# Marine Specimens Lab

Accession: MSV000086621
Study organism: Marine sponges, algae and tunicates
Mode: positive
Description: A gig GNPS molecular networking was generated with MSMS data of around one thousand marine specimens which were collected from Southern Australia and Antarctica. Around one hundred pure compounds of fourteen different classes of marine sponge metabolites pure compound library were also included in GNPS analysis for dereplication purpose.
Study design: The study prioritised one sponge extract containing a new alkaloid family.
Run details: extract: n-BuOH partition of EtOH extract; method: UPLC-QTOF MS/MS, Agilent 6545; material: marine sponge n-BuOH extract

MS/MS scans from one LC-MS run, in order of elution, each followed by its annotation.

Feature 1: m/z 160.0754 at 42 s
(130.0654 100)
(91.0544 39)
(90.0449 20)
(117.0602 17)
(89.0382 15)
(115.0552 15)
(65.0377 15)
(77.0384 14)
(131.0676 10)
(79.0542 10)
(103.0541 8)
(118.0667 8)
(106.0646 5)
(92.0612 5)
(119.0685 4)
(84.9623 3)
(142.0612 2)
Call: C10H10NO+; most likely C10H9NO as [M+H]+. No structure assigned. Likely class: Indoles and derivatives. Confidence 0.99.
Assigned peaks: 130.0654: C9H8N+; 115.0552: C9H7+; 106.0646: C7H8N+; 103.0541: C8H7+; 91.0544: C7H7+; 89.0382: C7H5+; 79.0542: C6H7+; 77.0384: C6H5+; 65.0377: C5H5+
Chance of each structure for C10H9NO [M+H]+: Indole-3-acetaldehyde, O=CCc1c[nH]c2ccccc12 (0.17); not listed (0.83)

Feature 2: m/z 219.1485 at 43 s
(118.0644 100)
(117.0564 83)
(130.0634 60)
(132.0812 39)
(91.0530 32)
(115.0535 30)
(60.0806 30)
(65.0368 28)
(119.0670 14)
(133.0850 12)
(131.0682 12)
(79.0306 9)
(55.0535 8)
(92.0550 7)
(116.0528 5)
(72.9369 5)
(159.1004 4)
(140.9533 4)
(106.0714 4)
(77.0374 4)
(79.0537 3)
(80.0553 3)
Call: Composition C13H19N2O+; not identified further. Confidence 1.00.
Assigned peaks: 132.0812: C9H10N+; 118.0644: C8H8N+; 115.0535: C9H7+; 91.0530: C7H7+; 60.0806: C3H10N+; 55.0535: C4H7+

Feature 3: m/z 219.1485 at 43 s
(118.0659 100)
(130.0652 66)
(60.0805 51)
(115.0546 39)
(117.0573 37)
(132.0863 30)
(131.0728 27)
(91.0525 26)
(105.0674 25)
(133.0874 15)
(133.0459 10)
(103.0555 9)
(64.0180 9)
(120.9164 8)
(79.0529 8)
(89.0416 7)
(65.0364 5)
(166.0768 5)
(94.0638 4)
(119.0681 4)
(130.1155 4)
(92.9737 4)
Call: Composition C13H19N2O+; not identified further. Confidence 1.00.
Assigned peaks: 130.0652: C9H8N+; 118.0659: C8H8N+; 115.0546: C9H7+; 103.0555: C8H7+; 94.0638: C6H8N+; 79.0529: C6H7+; 64.0180: C4H2N+; 60.0805: C3H10N+

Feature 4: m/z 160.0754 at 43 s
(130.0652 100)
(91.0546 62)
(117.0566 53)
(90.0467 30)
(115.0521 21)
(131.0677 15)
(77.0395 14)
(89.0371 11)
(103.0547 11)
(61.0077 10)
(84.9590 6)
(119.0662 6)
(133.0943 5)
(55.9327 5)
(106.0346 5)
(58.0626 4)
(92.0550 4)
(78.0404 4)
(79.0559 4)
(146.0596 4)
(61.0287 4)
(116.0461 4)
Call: Composition C10H10NO+; not identified further. Likely class: Indoles and derivatives. Confidence 1.00.
Assigned peaks: 146.0596: C9H8NO+; 130.0652: C9H8N+; 103.0547: C8H7+; 91.0546: C7H7+; 89.0371: C7H5+; 77.0395: C6H5+

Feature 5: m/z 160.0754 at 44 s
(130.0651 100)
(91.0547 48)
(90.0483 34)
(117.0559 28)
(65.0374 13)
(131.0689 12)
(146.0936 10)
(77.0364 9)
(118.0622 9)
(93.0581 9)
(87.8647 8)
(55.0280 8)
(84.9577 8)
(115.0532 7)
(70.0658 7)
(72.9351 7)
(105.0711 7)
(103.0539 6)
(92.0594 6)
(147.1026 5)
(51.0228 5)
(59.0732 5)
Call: C10H10NO+; most likely C10H9NO as [M+H]+. No structure assigned. Likely class: Indoles and derivatives. Confidence 0.96.
Assigned peaks: 130.0651: C9H8N+; 115.0532: C9H7+; 105.0711: C8H9+; 103.0539: C8H7+; 91.0547: C7H7+; 65.0374: C5H5+; 51.0228: C4H3+
Chance of each structure for C10H9NO [M+H]+: Indole-3-acetaldehyde, O=CCc1c[nH]c2ccccc12 (0.17); not listed (0.83)

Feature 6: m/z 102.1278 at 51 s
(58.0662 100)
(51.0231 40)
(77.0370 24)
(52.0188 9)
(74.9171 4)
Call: C6H16N+; most likely C6H15N as [M+H]+. No structure assigned. Likely class: Organonitrogen compounds. Confidence 0.92.
Assigned peaks: 58.0662: C3H8N+
Chance of each structure: Triethylamine, CCN(CC)CC as [M+H]+ (0.40); trimethyl(propyl)azanium, CCC[N+](C)(C)C as [M]+ (0.22); N,N-dimethylbutylamine, CCCCN(C)C as [M+H]+ (0.05); diethyl(dimethyl)azanium, CC[N+](C)(C)CC as [M]+ (0.04); not listed (0.29)

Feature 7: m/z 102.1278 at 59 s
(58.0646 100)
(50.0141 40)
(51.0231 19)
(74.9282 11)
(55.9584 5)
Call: C6H16N+; most likely C6H15N as [M+H]+. No structure assigned. Likely class: Organonitrogen compounds. Confidence 0.95.
Assigned peaks: 58.0646: C3H8N+
Chance of each structure for C6H15N [M+H]+: Triethylamine, CCN(CC)CC (0.38); 1,3-Dimethylbutylamine, CC(C)CC(C)N (0.09); Dipropylamine, CCCNCCC (0.08); N,N-dimethylbutylamine, CCCCN(C)C (0.06); not listed (0.39)

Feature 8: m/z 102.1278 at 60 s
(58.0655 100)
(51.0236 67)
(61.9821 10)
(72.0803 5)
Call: C6H16N+; most likely C6H15N as [M+H]+. No structure assigned. Likely class: Organonitrogen compounds. Confidence 0.97.
Assigned peaks: 72.0803: C4H10N+; 58.0655: C3H8N+
Chance of each structure for C6H15N [M+H]+: Triethylamine, CCN(CC)CC (0.38); N,N-dimethylbutylamine, CCCCN(C)C (0.13); hexylamine, CCCCCCN (0.08); not listed (0.41)

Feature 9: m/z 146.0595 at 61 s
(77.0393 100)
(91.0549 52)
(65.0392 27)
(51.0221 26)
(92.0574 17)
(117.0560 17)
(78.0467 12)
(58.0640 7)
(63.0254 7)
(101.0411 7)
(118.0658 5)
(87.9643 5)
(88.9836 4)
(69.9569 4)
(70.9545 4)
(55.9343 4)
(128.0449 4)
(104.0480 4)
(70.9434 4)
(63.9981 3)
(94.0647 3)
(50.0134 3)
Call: Composition C9H8NO+; not identified further. Likely class: Quinolines and derivatives. Confidence 1.00.
Assigned peaks: 118.0658: C8H8N+; 91.0549: C7H7+; 77.0393: C6H5+; 65.0392: C5H5+; 51.0221: C4H3+

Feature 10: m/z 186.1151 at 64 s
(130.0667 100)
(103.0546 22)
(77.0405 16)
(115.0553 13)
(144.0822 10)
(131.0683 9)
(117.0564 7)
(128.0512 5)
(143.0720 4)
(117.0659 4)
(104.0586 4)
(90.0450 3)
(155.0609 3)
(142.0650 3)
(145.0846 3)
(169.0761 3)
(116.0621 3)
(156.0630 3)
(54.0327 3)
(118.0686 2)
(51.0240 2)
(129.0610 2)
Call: No confident match or formula.

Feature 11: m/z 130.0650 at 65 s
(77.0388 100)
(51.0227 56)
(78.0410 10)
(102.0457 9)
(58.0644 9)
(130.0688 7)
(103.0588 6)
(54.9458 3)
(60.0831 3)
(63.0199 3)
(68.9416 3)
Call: Composition C9H8N+; not identified further. Confidence 1.00.
Assigned peaks: 77.0388: C6H5+; 51.0227: C4H3+

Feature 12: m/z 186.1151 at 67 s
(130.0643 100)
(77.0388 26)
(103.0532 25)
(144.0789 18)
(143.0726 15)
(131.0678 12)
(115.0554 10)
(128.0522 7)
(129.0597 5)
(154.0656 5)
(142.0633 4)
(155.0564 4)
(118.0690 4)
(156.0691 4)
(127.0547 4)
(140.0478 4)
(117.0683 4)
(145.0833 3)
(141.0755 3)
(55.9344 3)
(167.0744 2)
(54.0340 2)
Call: Not annotated.

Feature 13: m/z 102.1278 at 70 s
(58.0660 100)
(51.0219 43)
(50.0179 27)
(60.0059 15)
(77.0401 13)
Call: C6H16N+; most likely C6H15N as [M+H]+. No structure assigned. Likely class: Organonitrogen compounds. Confidence 0.95.
Assigned peaks: 58.0660: C3H8N+
Chance of each structure for C6H15N [M+H]+: Triethylamine, CCN(CC)CC (0.37); 1,3-Dimethylbutylamine, CC(C)CC(C)N (0.11); N,N-dimethylbutylamine, CCCCN(C)C (0.07); not listed (0.45)

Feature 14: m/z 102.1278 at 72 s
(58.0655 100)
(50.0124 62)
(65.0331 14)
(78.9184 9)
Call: C6H16N+; most likely C6H15N as [M+H]+. No structure assigned. Likely class: Organonitrogen compounds. Confidence 0.95.
Assigned peaks: 58.0655: C3H8N+
Chance of each structure for C6H15N [M+H]+: Triethylamine, CCN(CC)CC (0.37); 1,3-Dimethylbutylamine, CC(C)CC(C)N (0.11); hexylamine, CCCCCCN (0.07); N,N-dimethylbutylamine, CCCCN(C)C (0.07); not listed (0.38)

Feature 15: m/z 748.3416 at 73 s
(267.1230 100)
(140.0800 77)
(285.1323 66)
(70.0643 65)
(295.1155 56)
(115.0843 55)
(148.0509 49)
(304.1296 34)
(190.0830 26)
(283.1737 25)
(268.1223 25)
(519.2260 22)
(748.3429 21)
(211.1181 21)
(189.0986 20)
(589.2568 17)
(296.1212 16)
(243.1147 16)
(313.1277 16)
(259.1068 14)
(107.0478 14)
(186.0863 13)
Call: Not annotated.

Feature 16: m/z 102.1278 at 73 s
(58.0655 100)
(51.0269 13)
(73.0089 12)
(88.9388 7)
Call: C6H16N+; most likely C6H15N as [M+H]+. No structure assigned. Likely class: Organonitrogen compounds. Confidence 0.96.
Assigned peaks: 58.0655: C3H8N+
Chance of each structure for C6H15N [M+H]+: Triethylamine, CCN(CC)CC (0.38); 1,3-Dimethylbutylamine, CC(C)CC(C)N (0.09); Dipropylamine, CCCNCCC (0.08); not listed (0.45)

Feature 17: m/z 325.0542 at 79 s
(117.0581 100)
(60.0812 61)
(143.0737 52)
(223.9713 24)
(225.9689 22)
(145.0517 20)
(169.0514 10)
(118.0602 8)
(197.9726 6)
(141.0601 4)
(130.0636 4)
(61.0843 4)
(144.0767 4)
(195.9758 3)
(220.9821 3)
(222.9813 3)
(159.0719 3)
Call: Composition C14H18BrN2O2+; not identified further. Confidence 0.94.
Assigned peaks: 223.9713: C9H7BrNO+; 130.0636: C9H8N+; 60.0812: C3H10N+
Chance of each structure: 5-bromohypaphorine, C[N+](C)(C)C(Cc1c[nH]c2ccc(Br)cc12)C(=O)O as [M]+ (0.18); 3-(6-bromo-1H-indol-3-yl)-2-(trimethylazaniumyl)propanoate, C[N+](C)(C)C(Cc1c[nH]c2cc(Br)ccc12)C(=O)[O-] as [M+H]+ (0.14); not listed (0.68)

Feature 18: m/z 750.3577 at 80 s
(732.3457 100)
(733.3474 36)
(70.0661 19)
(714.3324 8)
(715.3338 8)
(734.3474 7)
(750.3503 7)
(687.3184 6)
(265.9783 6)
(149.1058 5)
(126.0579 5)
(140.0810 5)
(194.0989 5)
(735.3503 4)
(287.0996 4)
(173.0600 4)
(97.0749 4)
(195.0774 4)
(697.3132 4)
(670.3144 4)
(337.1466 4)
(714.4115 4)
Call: Level 4: C41H49F2N3O8 | [M+H]+.
Assigned peaks: 750.3503: C41H50F2N3O8+ (precursor); 732.3457: C41H48F2N3O7+; 715.3338: C41H48FN2O8+; 714.3324: C41H46F2N3O6+; 149.1058: C9H13N2+; 140.0810: C6H10N3O+; 70.0661: C4H8N+

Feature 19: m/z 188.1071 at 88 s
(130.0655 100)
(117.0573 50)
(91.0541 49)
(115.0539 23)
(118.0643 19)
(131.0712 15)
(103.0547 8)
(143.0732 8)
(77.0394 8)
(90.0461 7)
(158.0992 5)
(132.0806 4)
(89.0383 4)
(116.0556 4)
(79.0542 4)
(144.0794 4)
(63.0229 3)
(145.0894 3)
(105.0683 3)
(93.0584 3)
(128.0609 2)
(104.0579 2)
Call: Composition C12H14NO+; not identified further. Likely class: Indoles and derivatives. Confidence 0.99.
Assigned peaks: 132.0806: C9H10N+; 130.0655: C9H8N+; 118.0643: C8H8N+; 115.0539: C9H7+; 103.0547: C8H7+; 91.0541: C7H7+; 89.0383: C7H5+; 77.0394: C6H5+

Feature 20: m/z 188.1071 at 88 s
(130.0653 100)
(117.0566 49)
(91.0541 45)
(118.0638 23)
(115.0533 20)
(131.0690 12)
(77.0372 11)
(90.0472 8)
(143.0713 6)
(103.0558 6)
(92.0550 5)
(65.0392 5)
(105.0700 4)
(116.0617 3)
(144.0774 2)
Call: C12H14NO+; most likely C12H13NO as [M+H]+. No structure assigned. Likely class: Indoles and derivatives. Confidence 0.86.
Assigned peaks: 130.0653: C9H8N+; 118.0638: C8H8N+; 115.0533: C9H7+; 91.0541: C7H7+; 77.0372: C6H5+; 65.0392: C5H5+

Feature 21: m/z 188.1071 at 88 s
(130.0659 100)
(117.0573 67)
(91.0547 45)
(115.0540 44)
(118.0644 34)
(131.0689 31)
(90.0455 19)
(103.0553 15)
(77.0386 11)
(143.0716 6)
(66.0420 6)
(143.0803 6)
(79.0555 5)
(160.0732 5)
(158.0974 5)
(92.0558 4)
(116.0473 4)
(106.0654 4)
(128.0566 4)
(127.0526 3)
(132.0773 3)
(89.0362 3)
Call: C12H14NO+; most likely C12H13NO as [M+H]+. No structure assigned. Likely class: Indoles and derivatives. Confidence 0.86.
Assigned peaks: 158.0974: C11H12N+; 130.0659: C9H8N+; 118.0644: C8H8N+; 115.0540: C9H7+; 103.0553: C8H7+; 91.0547: C7H7+; 79.0555: C6H7+; 77.0386: C6H5+

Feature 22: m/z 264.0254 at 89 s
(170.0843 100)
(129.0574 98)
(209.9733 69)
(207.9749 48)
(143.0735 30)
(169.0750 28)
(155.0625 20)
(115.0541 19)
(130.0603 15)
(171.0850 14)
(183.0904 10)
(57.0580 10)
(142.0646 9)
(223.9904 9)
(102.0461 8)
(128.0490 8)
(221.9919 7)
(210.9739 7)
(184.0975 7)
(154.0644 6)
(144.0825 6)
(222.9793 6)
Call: Unknown.

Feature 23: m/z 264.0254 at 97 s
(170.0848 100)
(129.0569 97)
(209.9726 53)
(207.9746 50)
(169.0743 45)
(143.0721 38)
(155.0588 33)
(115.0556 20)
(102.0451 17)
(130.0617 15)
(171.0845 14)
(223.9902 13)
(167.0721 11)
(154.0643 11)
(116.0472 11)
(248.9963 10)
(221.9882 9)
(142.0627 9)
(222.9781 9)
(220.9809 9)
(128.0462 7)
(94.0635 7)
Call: No confident match or formula.

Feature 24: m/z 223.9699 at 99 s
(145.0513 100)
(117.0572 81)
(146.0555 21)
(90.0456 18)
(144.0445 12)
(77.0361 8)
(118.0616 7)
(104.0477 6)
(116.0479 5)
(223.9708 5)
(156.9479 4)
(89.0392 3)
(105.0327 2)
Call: C9H7BrNO+; most likely C9H6BrNO as [M+H]+. No structure assigned. Confidence 0.96.
Assigned peaks: 223.9708: C9H7BrNO+ (precursor); 144.0445: C9H6NO+; 116.0479: C8H6N+

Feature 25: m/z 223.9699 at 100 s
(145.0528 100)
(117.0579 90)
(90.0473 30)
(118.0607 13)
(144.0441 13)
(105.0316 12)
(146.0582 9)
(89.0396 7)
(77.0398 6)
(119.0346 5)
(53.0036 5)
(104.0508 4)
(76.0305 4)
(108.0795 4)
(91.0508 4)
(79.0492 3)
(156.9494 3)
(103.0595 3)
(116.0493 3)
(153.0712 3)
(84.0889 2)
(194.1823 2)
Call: C9H7BrNO+; most likely C9H6BrNO as [M+H]+. No structure assigned. Confidence 0.94.
Assigned peaks: 144.0441: C9H6NO+; 104.0508: C7H6N+; 89.0396: C7H5+; 77.0398: C6H5+; 53.0036: C3HO+
